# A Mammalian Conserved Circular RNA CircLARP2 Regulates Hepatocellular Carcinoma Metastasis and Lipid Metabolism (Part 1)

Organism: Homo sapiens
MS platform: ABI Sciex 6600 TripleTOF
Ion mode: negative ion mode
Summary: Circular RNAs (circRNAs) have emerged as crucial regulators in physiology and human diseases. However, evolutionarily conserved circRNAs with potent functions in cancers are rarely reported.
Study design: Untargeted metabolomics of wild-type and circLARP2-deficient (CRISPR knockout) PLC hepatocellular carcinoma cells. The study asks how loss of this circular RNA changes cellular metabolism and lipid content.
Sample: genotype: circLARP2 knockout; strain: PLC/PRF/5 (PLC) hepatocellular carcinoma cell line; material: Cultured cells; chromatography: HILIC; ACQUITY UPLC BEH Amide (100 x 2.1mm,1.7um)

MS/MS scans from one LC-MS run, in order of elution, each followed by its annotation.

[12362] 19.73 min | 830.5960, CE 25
(79.981) 15, (217.853) 22, (281.250) 100 "C18H33O2-", (291.851) 20, (457.094) 17, (759.224) 20, (770.575) 35 "C43H81NO8P- (C2H4O2 lost)", (795.590) 18
What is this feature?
[M+HCOO]- of PC 18:1_18:1, C44H84NO8P (rule-based lipid annotation).

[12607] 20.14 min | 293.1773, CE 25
(89.024) 47, (92.927) 10, (112.985) 7, (156.896) 5, (157.011) 48, (158.897) 4, (168.198) 4, (203.872) 5, (216.230) 6, (220.147) 17 "C14H20O2-•", (221.155) 76 "C14H21O2- (C3H4O2 lost)", (236.106) 100 "C13H16O4-•", (236.132) 9, (293.178) 63 "precursor"
Best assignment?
Likely formula C17H26O4 ([M-H]-, ion C17H25O4-). Estimated probability 0.97.

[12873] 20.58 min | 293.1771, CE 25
(89.024) 53, (92.927) 9, (96.921) 6, (112.985) 9, (156.895) 7, (157.011) 52, (208.064) 8, (214.113) 8, (220.148) 21 "C14H20O2-•", (221.155) 81 "C14H21O2- (C3H4O2 lost)", (236.106) 100 "C13H16O4-•", (236.131) 6, (250.943) 7, (293.178) 68 "precursor"
Which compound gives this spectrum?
Likely formula C17H26O4 ([M-H]-, ion C17H25O4-). Estimated probability 0.96.

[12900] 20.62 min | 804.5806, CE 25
(85.106) 14, (123.036) 16, (156.011) 14, (214.023) 49, (255.234) 52 "C16H31O2-", (281.249) 100 "C18H33O2-", (311.376) 16, (372.415) 16, (428.469) 15, (444.040) 17, (665.565) 16 "C41H78O4P-", (744.557) 46 "C41H79NO8P- (C2H4O2 lost)"
Annotation?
Fragments are those of a phosphatidylcholine. Mass fits PC 16:0_18:1, C42H82NO8P, as [M+HCOO]-.
